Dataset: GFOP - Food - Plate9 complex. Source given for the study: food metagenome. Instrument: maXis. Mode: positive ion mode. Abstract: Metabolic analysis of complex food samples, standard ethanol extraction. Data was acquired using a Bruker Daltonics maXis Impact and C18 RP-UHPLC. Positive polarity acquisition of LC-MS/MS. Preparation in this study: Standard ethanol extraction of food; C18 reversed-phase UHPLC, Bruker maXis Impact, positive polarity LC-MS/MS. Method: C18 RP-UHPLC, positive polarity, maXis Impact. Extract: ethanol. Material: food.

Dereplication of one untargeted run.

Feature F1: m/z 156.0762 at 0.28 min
"81.0437","77" C4H5N2+ from *Cc1c[nH]cn1
"82.0518","212"
"83.0596","343" C4H7N2+ from *Cc1c[nH]cn1
"93.0444","354" C5H5N2+ loss of CH5NO2
"94.0459","19"
"95.0602","92" C5H7N2+ loss of CH3NO2
"96.0667","17"
"110.0708","999" C5H8N3+ histidine immonium
"111.0545","37" C5H7N2O+ loss of CH3NO
"111.0733","68"
"156.0737","15"
Identity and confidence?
Putatively histidine (C6H9N3O2, [M+H]+): NC(Cc1c[nH]cn1)C(=O)O

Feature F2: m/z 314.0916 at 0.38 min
"86.0955","16"
"97.0278","120" C5H5O2+
"119.0341","11"
"132.1012","35"
"136.0609","999" C5H6N5+ protonated adenine
"137.0635","59"
"148.0602","14"
"164.0562","156" C6H6N5O+
"165.0541","21"
"178.0704","50" C7H8N5O+
"182.0807","12"
Annotation?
Level 2: 5'-Deoxy-5'-(methylsulfinyl)adenosine | C11H15N5O4S | [M+H]+ | c12ncnc(N)c1ncn2C1OC(CS(C)=O)C(O)C1O

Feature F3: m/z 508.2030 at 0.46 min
"103.0538","37"
"120.0797","898"
"121.0832","70"
"131.0488","44" C9H7O+
"149.0593","53" C9H9O2+
"166.0859","999" C9H12NO2+
"167.0899","123"
"168.0867","14"
Best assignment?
Precursor ion composition C21H34NO13+; no structure assigned.

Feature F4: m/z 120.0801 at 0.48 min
"77.0368","133"
"91.0531","320" C7H7+ loss of CH3N
"92.0571","41"
"95.0475","208"
"102.0466","105" C8H6+•
"103.0529","999" C8H7+ loss of NH3
"104.0561","123"
"105.0445","774"
"106.0464","65"
"118.0624","70"
"120.0788","217" C8H10N+ (precursor)
What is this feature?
Composition C8H10N+; not identified further. Possibly formed in the source.

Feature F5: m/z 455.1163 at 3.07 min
"127.0342","30"
"149.0220","158" C8H5O3+
"185.0415","35" C6H10NaO5+
"201.0055","44"
"267.0853","50" C13H15O6+
"269.0630","39"
"311.0773","52"
"329.0842","293"
"330.0883","40"
"393.1149","96" C17H22NaO9+ loss of CH2O3
"394.1191","59"
"395.0920","123" C16H20NaO10+ loss of C2H4O2
"453.1462","40"
"455.1170","999" C18H24NaO12+ (precursor)
What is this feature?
Level 3: C18H24O12 | [M+Na]+ | Licoagroside B or isomer | OC1C(Oc2c(C)occc2=O)OC(COC(=O)CC(C)(O)CC(=O)O)C(O)C1O. Compound class: Saccharolipids.

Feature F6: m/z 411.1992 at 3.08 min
"147.1158","89" C11H15+
"158.9944","51"
"203.0521","999" C6H12NaO6+
"231.1334","396" C13H20NaO2+
"232.1357","84"
"411.1977","994" C19H32NaO8+ (precursor)
What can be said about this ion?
Composition C19H32NaO8+; not identified further.
Chance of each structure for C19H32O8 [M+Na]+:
- Rehmaionoside C, CC(=O)C=CC1(O)C(C)(C)CCCC1(C)OC1OC(CO)C(O)C(O)C1O 0.12
- CC(=O)CCC1=C(C)C(OC2OC(CO)C(O)C(O)C2O)C(O)CC1(C)C 0.05
- Icariside B8, CC(=O)CCC1=C(C)C(O)C(OC2OC(CO)C(O)C(O)C2O)CC1(C)C 0.03
- something else 0.80

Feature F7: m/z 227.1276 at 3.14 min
"79.0525","175"
"91.0534","236" C7H7+
"93.0696","197" C7H9+
"95.0483","131" C6H7O+
"105.0692","232" C8H9+
"107.0491","185" C7H7O+
"107.0849","456" C8H11+
"117.0694","166" C9H9+
"119.0835","191"
"121.0649","180" C8H9O+
"121.1014","306" C9H13+
"129.0663","134"
"131.0851","999" C10H11+ loss of C2H8O4
"145.1016","338"
"147.0783","123"
"149.0949","945" C10H13O+ loss of C2H6O3
"163.1123","145"
"191.1071","198"
What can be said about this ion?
[M+H]+, C12H18O4, O=C(O)CC1CCC(=O)C1CC=CCCO, 12-hydroxyjasmonic acid [level 2]. Class: Lipids and lipid-like molecules / Fatty Acyls.

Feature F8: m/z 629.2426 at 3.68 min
"347.0959","106" C14H19O10+
"359.0929","68" C13H20NaO10+
"377.0971","42"
"403.0820","100" C14H20NaO12+
"421.0935","134"
"422.0999","28"
"445.1729","24"
"541.2304","32"
"543.2416","60"
"567.2413","24" C26H40NaO12+ loss of CH2O3
"577.2102","27"
"583.2360","49" C26H40NaO13+ loss of CH2O2
"584.2418","29"
"585.2516","405" C26H42NaO13+ loss of CO2
"586.2607","123"
"587.2557","25"
"627.2244","122"
"629.2413","999" C27H42NaO15+ (precursor)
Identity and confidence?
Ion C27H42NaO15+, likely [M+Na]+ of C27H42O15; structure open.
Chance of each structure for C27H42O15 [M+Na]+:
- CC(CCC1C(CO)=CC(=O)CC1(C)C)OC1OC(COC(=O)CC(=O)O)C(O)C(O)C1OC1OCC(O)(CO)C1O 0.40
- something else 0.60

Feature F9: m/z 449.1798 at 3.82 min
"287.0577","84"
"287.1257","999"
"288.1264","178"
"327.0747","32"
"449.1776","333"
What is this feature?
Ion C21H30NaO9+, likely [M+Na]+ of C21H30O9; structure open.

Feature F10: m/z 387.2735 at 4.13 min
"161.0944","51" C11H13O+
"178.1168","275"
"205.1297","999" C10H18N2NaO+
"206.1355","156"
What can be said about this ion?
Composition C20H36N4NaO2+; not identified further.

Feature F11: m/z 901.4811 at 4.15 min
"129.0533","120" C6H9O3+
"147.0636","112" C6H11O4+
"167.1063","75" C10H15O2+
"251.1783","260" C19H23+
"252.1846","50"
"269.1901","999" C19H25O+
"270.1933","224"
"281.2258","48" C21H29+
"287.2006","652" C19H27O2+
"288.2030","101"
"395.2963","75" C20H43O7+
"413.3062","171"
"414.3071","68"
"431.3166","73"
"595.3106","75" C31H47O11+
"739.4299","134"
"740.4352","53"
"901.4791","284" C45H73O18+ (precursor)
What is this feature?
Composition C45H73O18+; not identified further. Likely class: Steroids and steroid derivatives.
Chance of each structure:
- CC(CCC1(O)OC2CC3C4CC=C5CC(O)CC(OC6OC(CO)C(O)C(O)C6O)C5(C)C4CCC3(C)C2C1C)COC1OC(CO)C(O)C(O)C1OC1OC(C)C(O)C(O)C1O as [M+H-H2O]+ 0.15
- CC(CCC1(O)OC2CC3C4CC=C5CC(O)CC(OC6OC(CO)C(O)C(O)C6OC6OC(C)C(O)C(O)C6O)C5(C)C4CCC3(C)C2C1C)COC1OC(CO)C(O)C(O)C1O as [M+H-H2O]+ 0.09
- CC(CCC1(O)OC2CC3C4=CC=C5CC(OC6OC(CO)C(O)C(O)C6OC6OC(C)C(O)C(O)C6O)CCC5(C)C4CCC3(C)C2C1C)COC1OC(CO)C(O)C(O)C1O as [M+H]+ 0.08
- CC1CCC2(OC1)OC1CC3C4CC=C5CC(OC6OC(CO)C(O)C(OC7OC(CO)C(O)C(O)C7O)C6OC6OC(C)C(O)C(O)C6O)CC(O)C5(C)C4CCC3(C)C1C2C as [M+H]+ 0.04
- CC(CCC1(O)OC2CC3C4CC=C5CC(OC6OC(CO)C(O)C(O)C6OC6OC(C)C(O)C(O)C6O)CC(O)C5(C)C4CCC3(C)C2C1C)COC1OC(CO)C(O)C(O)C1O as [M+H-H2O]+ (in silico) 0.03
- something else 0.61

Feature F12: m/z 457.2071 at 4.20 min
"107.0850","114" C8H11+
"108.0893","59"
"121.1043","41"
"127.0377","56" C6H7O3+
"133.0996","999" C10H13+
"134.1045","148"
"135.0775","105"
"137.0952","830" C9H13O+
"138.1008","58"
"147.1128","49"
"149.1320","287" C11H17+
"173.1327","108"
"191.1432","550" C13H19O+
"192.1458","67"
"209.1538","116" C13H21O2+
"255.0618","67"
Best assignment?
Ion C22H33O10+, likely [M+H]+ of C22H32O10; structure open. Likely class: Fatty Acyls.
Chance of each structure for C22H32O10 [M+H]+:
- CC1=CC(=O)CC(C)(C)C1C=CC(C)OC1OC(COC(=O)CC(=O)O)C(O)C(O)C1O (in silico) 0.21
- something else 0.79

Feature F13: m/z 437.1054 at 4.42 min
"127.0400","102"
"148.0146","153"
"149.0215","179"
"169.0502","87"
"191.0355","133"
"251.0500","300" C10H12NaO6+
"252.0585","50" C10H13NaO6+•
"311.0720","52" C12H16NaO8+
"317.0636","63" C16H13O7+
"377.0821","181" C16H18NaO9+ loss of C2H4O2
"378.0936","67" C18H18O9+•
"437.1041","999" C18H22NaO11+ (precursor)
Annotation?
Ion C18H22NaO11+, likely [M+Na]+ of C18H22O11; structure open.

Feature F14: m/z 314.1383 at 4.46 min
"93.0706","134"
"103.0529","45" C8H7+
"105.0473","34"
"117.0330","154" C8H5O+
"121.0638","772" C8H9O+ from *CCc1ccc(O)cc1
"122.0662","86"
"134.0372","34"
"145.0273","906" C9H5O2+
"146.0325","58"
"147.0378","31"
"149.0591","247" C9H9O2+ from *C=Cc1ccc(O)c(OC)c1
"177.0117","61"
"177.0536","999" C10H9O3+ feruloyl acylium
"178.0582","120"
"194.0774","31"
What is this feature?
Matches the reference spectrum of feruloyltyramine. Formula C18H19NO4, ion [M+H]+, structure COc1cc(C=CC(=O)NCCc2ccc(O)cc2)ccc1O.

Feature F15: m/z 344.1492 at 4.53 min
"89.0371","12"
"91.0529","38"
"117.0316","139"
"119.0491","49" C8H7O+
"120.0504","13"
"134.0354","14"
"135.0415","14"
"136.0533","29"
"145.0277","765" C9H5O2+
"146.0310","94"
"149.0589","116" C9H9O2+
"150.0626","12"
"151.0743","164" C9H11O2+
"177.0018","14"
"177.0539","999" C10H9O3+
"178.0569","110"
What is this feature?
C19H21NO5, seen as [M+H]+. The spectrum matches n-feruloyl-3-methoxytyramine, COc1cc(C=CC(O)=NCCc2ccc(O)c(OC)c2)ccc1O (MSI level 2). Belongs to Phenylpropanoids and polyketides / Cinnamic acids and derivatives.

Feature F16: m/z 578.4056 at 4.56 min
"135.0793","122" C9H11O+
"147.1186","21"
"159.1139","24"
"161.1315","42" C12H17+
"163.0745","57" C10H11O2+
"173.1317","31" C13H17+
"187.1115","33" C13H15O+
"205.1231","45"
"219.1369","62" C14H19O2+
"229.1201","37" C15H17O2+
"247.1316","59" C15H19O3+
"255.2120","114"
"256.2101","27"
"273.2212","48" C19H29O+
"435.2736","41" C25H39O6+
"560.3930","49" C33H54NO6+ loss of H2O
"561.4007","30" C33H55NO6+•
"578.4052","999" C33H56NO7+ (precursor)
What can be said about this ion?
Ion C33H56NO7+, likely [M+H]+ of C33H55NO7; structure open. Likely class: Steroids and steroid derivatives.
Chance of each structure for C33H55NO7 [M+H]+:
- CC1CCC2(NC1)OC1CC3C4CCC5CC(OC6OC(CO)C(O)C(O)C6O)CCC5(C)C4CCC3(C)C1C2C 0.31
- Capsicastrine, CC1CCC(C(C)C2C(O)CC3C4CC=C5CC(OC6OC(CO)C(O)C(O)C6O)CCC5(C)C4CCC32C)NC1 0.10
- something else 0.59

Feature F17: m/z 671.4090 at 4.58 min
"169.1328","304" C9H17N2O+
"170.1355","60"
"185.1609","44"
"197.1289","189"
"213.1586","162" C11H21N2O2+
"228.0631","56"
"263.1376","999" C14H19N2O3+
"264.1410","251"
"267.2054","38"
"310.2137","246"
"311.2183","83"
"381.2850","68"
"409.2785","126" C21H37N4O4+
"459.2610","157" C26H37NO6+•
"460.2639","39"
"623.0287","84"
"624.0358","57"
Identity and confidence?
Ion C35H55N6O7+, likely [M+H]+ of C35H54N6O7; structure open.

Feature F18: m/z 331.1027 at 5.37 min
"81.0330","106" C5H5O+
"97.0278","114" C5H5O2+
"105.0327","53" C7H5O+
"109.0278","999" C6H5O2+
"110.0299","89"
"127.0383","936" C6H7O3+
"128.0426","80"
"139.0347","58"
"149.0588","185" C9H9O2+
"169.0502","149"
Which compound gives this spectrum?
Composition C14H19O9+; not identified further. Likely class: Carboxylic acids and derivatives.
Chance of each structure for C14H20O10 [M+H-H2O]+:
- CC(=O)OCC1OC(O)C(OC(C)=O)C(OC(C)=O)C1OC(C)=O 0.18
- something else 0.82

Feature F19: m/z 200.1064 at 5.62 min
"106.0650","114" C7H8N+ loss of C6H6O
"107.0722","149" C7H9N+•
"108.0438","230" C6H6NO+ loss of C7H8
"109.0515","999" C6H7NO+•
"110.0533","63"
"128.0618","47"
"143.0747","35"
"152.0640","36"
"154.0645","108" C11H8N+ loss of C2H6O
"155.0700","67"
"156.0786","37"
"167.0700","35"
"168.0801","31"
"170.0942","48"
"180.0787","27"
"185.0830","61"
"198.0934","172"
"200.1049","196" C13H14NO+ (precursor)
Annotation?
Ion C13H14NO+, likely [M+H]+ of C13H13NO; structure open. Likely class: Benzene and substituted derivatives.

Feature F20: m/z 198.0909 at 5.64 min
"91.0533","198" C7H7+
"109.0509","115" C6H7NO+•
"115.0571","63"
"128.0610","209" C10H8+•
"130.0641","153" C9H8N+ loss of C4H4O
"141.0729","76"
"142.0686","110"
"143.0721","159" C10H9N+•
"153.0661","89"
"154.0643","693" C11H8N+ loss of C2H4O
"155.0720","463" C11H9N+•
"156.0780","104"
"168.0784","209"
"169.0902","82"
"170.0961","217" C12H12N+ loss of CO
"180.0805","164" C13H10N+ loss of H2O
"183.0654","122"
"198.0908","999" C13H12NO+ (precursor)
Annotation?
Composition C13H12NO+; not identified further.
